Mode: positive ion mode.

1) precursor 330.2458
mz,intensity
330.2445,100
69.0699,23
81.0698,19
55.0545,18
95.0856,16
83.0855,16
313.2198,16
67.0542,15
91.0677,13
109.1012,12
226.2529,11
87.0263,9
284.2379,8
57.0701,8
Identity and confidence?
Likely formula C18H35NO2S ([M+H]+, ion C18H36NO2S+). Class: Carboxylic acids and derivatives. tR 489 s.
Possible structures for C18H35NO2S [M+H]+ (probability): 21% CCCCCCCCCCCCCCC1NC(C(=O)O)CS1 (in silico); 79% none of these
Fragment ions: m/z 55.0545 C4H7+; m/z 57.0701 C4H9+; m/z 67.0542 C5H7+; m/z 69.0699 C5H9+; m/z 81.0698 C6H9+; m/z 83.0855 C6H11+; m/z 87.0263 C4H7S+; m/z 95.0856 C7H11+; m/z 109.1012 C8H13+; m/z 226.2529 C15H32N+ (loss of C3H4O2S); m/z 313.2198 C18H33O2S+ (loss of NH3); m/z 330.2445 precursor

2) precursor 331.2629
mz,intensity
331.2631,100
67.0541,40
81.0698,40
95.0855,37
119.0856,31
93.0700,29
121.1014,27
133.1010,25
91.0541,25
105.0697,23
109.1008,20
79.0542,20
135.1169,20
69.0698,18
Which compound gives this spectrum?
Ion formula C22H35O2+; adduct and structure open. tR 519 s.
Fragment ions: m/z 67.0541 C5H7+; m/z 69.0698 C5H9+; m/z 79.0542 C6H7+; m/z 81.0698 C6H9+; m/z 91.0541 C7H7+; m/z 93.0700 C7H9+; m/z 95.0855 C7H11+; m/z 105.0697 C8H9+; m/z 109.1008 C8H13+; m/z 119.0856 C9H11+; m/z 121.1014 C9H13+; m/z 133.1010 C10H13+ (loss of C12H22O2); m/z 135.1169 C10H15+ (loss of C12H20O2); m/z 331.2631 precursor

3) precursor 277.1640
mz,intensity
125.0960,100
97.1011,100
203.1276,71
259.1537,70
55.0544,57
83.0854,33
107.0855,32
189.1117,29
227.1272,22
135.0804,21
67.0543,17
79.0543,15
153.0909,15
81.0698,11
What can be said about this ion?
Level 3: related to the [M+H]+ ion of Azelaic acid, O=C(O)CCCCCCCC(=O)O, with +C4H8O2 (+88.0524 Da). Ion C13H25O6+, neutral C13H24O6. The link is tentative. tR 304 s.
Fragment ions: m/z 55.0544 C4H7+; m/z 67.0543 C5H7+; m/z 79.0543 C6H7+ (loss of C7H18O6); m/z 81.0698 C6H9+ (loss of C7H16O6); m/z 83.0854 C6H11+ (loss of C7H14O6); m/z 97.1011 C7H13+ (loss of C6H12O6); m/z 107.0855 C8H11+ (loss of C5H14O6); m/z 125.0960 C8H13O+ (loss of C5H12O5); m/z 135.0804 C9H11O+ (loss of C4H14O5); m/z 189.1117 C9H17O4+ (loss of C4H8O2); m/z 259.1537 C13H23O5+ (loss of H2O)

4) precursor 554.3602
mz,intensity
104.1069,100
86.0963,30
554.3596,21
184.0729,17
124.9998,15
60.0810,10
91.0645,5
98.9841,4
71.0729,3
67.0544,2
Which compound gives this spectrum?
Best ion formula, uncertain: C30H53NO6P+. Class: Glycerophospholipids. tR 443 s.
Fragment ions: m/z 60.0810 C3H10N+; m/z 86.0963 C5H12N+; m/z 104.1069 C5H14NO+; m/z 124.9998 C2H6O4P+; m/z 184.0729 C5H15NO4P+; m/z 554.3596 precursor

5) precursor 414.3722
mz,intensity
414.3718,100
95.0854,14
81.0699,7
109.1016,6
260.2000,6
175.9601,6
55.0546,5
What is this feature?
Ion formula C28H48NO+; adduct and structure open. tR 393 s.
Possible structures for C28H47NO [M+H]+ (probability): 22% CC(C)CCCC(C)C1CCC2C3C(C)C=C4N(C)C(=O)CCC4(C)C3CCC12C; 20% CCC1C=C2NC(=O)CCC2(C)C2CCC3(C)C(C(C)CCCC(C)C)CCC3C12; 9% CC(C)CCCC(C)C1CCC2C3C(C)CC4N(C)C(=O)C=CC4(C)C3CCC12C; 8% C=C1CC(=NO)CC2CCC3C4CCC(C(C)CCCC(C)C)C4(C)CCC3C12C; 41% none of these
Fragment ions: m/z 55.0546 C4H7+; m/z 81.0699 C6H9+; m/z 95.0854 C7H11+; m/z 109.1016 C8H13+; m/z 260.2000 C17H26NO+ (loss of C11H22); m/z 414.3718 precursor

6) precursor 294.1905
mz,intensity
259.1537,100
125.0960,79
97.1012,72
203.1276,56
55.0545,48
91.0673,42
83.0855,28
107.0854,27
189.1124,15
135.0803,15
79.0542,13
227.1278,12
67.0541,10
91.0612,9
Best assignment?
Likely formula C13H24O6 ([M+NH4]+, ion C13H28NO6+). tR 304 s.
Possible structures for C13H24O6 [M+NH4]+ (probability): 9% 9-O-(2,3-dihydroxypropyl) 1-O-methyl nonanedioate, COC(=O)CCCCCCCC(=O)OCC(O)CO (in silico); 3% COC(=O)CCCCCCCC(=O)OC(CO)CO (in silico); 88% none of these
Fragment ions: m/z 55.0545 C4H7+; m/z 67.0541 C5H7+; m/z 79.0542 C6H7+; m/z 83.0855 C6H11+; m/z 97.1012 C7H13+ (loss of C6H15NO6); m/z 107.0854 C8H11+ (loss of C5H17NO6); m/z 125.0960 C8H13O+ (loss of C5H15NO5); m/z 135.0803 C9H11O+ (loss of C4H17NO5); m/z 189.1124 C9H17O4+ (loss of C4H11NO2); m/z 203.1276 C10H19O4+ (loss of C3H9NO2); m/z 227.1278 C12H19O4+ (loss of CH9NO2); m/z 259.1537 C13H23O5+ (loss of H2O + NH3)

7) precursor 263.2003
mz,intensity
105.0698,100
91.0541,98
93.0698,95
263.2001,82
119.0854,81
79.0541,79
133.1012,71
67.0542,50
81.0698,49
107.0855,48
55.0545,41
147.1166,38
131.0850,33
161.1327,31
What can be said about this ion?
Ion formula C17H27O2+; adduct and structure open. tR 411 s.
Fragment ions: m/z 55.0545 C4H7+; m/z 67.0542 C5H7+ (loss of C12H20O2); m/z 79.0541 C6H7+ (loss of C11H20O2); m/z 81.0698 C6H9+ (loss of C11H18O2); m/z 91.0541 C7H7+ (loss of C10H20O2); m/z 93.0698 C7H9+ (loss of C10H18O2); m/z 105.0698 C8H9+ (loss of C9H18O2); m/z 107.0855 C8H11+ (loss of C9H16O2); m/z 119.0854 C9H11+ (loss of C8H16O2); m/z 131.0850 C10H11+ (loss of C7H16O2); m/z 133.1012 C10H13+ (loss of C7H14O2); m/z 147.1166 C11H15+ (loss of C6H12O2); m/z 161.1327 C12H17+ (loss of C5H10O2); m/z 263.2001 precursor

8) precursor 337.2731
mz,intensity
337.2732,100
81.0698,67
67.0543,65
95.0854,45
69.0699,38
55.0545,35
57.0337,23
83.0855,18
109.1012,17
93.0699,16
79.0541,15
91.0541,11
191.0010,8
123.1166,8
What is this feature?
Ion formula C21H37O3+; adduct and structure open. May be an in-source fragment. tR 498 s.
Fragment ions: m/z 55.0545 C4H7+; m/z 57.0337 C3H5O+; m/z 67.0543 C5H7+; m/z 69.0699 C5H9+; m/z 79.0541 C6H7+; m/z 81.0698 C6H9+; m/z 83.0855 C6H11+; m/z 91.0541 C7H7+; m/z 93.0699 C7H9+; m/z 95.0854 C7H11+; m/z 109.1012 C8H13+; m/z 123.1166 C9H15+; m/z 337.2732 precursor

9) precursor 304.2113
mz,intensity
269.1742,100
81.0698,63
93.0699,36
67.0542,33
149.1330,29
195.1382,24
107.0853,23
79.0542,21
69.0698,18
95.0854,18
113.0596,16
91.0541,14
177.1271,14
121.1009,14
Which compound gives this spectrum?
Ion formula C15H30NO5+; adduct and structure open. tR 335 s.
Fragment ions: m/z 67.0542 C5H7+; m/z 69.0698 C5H9+; m/z 79.0542 C6H7+; m/z 81.0698 C6H9+; m/z 91.0541 C7H7+; m/z 93.0699 C7H9+; m/z 95.0854 C7H11+; m/z 107.0853 C8H11+ (loss of C7H19NO5); m/z 113.0596 C6H9O2+ (loss of C9H21NO3); m/z 121.1009 C9H13+ (loss of C6H17NO5); m/z 149.1330 C11H17+ (loss of C4H13NO5); m/z 177.1271 C12H17O+ (loss of C3H13NO4); m/z 195.1382 C12H19O2+ (loss of C3H11NO3); m/z 269.1742 C15H25O4+ (loss of H2O + NH3)

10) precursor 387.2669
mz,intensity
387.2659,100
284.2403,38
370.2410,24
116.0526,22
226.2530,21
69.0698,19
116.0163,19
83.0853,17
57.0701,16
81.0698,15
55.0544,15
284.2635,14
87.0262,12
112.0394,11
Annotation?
Best ion formula, uncertain: C20H39N2O3S+. tR 507 s.
Fragment ions: m/z 55.0544 C4H7+; m/z 57.0701 C4H9+; m/z 69.0698 C5H9+; m/z 81.0698 C6H9+; m/z 83.0853 C6H11+; m/z 87.0262 C4H7S+; m/z 112.0394 C5H6NO2+; m/z 116.0163 C4H6NOS+; m/z 116.0526 C5H10NS+; m/z 226.2530 C15H32N+ (loss of C5H7NO3S); m/z 284.2403 C17H34NS+ (loss of C3H5NO3); m/z 370.2410 C20H36NO3S+ (loss of NH3); m/z 387.2659 precursor

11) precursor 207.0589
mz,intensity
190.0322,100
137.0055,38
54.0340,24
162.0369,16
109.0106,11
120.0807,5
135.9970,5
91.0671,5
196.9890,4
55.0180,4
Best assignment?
Ion formula C10H11N2OS+; adduct and structure open. tR 227 s.
Fragment ions: m/z 54.0340 C3H4N+ (loss of C7H7NOS); m/z 109.0106 C6H5S+ (loss of C4H6N2O); m/z 120.0807 C8H10N+ (loss of C2HNOS); m/z 137.0055 C7H5OS+ (loss of C3H6N2); m/z 162.0369 C9H8NS+ (loss of CH3NO); m/z 190.0322 C10H8NOS+ (loss of NH3)

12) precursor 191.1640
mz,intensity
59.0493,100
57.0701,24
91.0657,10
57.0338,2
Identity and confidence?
Likely formula C10H22O3 ([M+H]+, ion C10H23O3+). tR 343 s.
Possible structures for C10H22O3 [M+H]+ (probability): 13% 3-(3-butoxypropoxy)propan-1-ol, CCCCOCCCOCCCO (in silico); 7% 1-(1-butoxypropan-2-yloxy)propan-2-ol, CCCCOCC(C)OCC(C)O; 6% 1-(1-butoxypropoxy)propan-2-ol, CCCCOC(CC)OCC(C)O; 74% none of these
Fragment ions: m/z 57.0701 C4H9+ (loss of C6H14O3); m/z 59.0493 C3H7O+ (loss of C7H16O2)

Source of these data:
Sample origin: Mus musculus
Mass spectrometer: Q Exactive
Preparation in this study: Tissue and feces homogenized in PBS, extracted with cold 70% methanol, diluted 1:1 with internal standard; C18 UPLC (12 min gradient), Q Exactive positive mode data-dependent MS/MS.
Extract: 70% methanol
Genotype: wild type
Material: jejunum
Study: BAAT knockout mouse metabolome
Tags: Mouse, bile acid, BAAT
Accession: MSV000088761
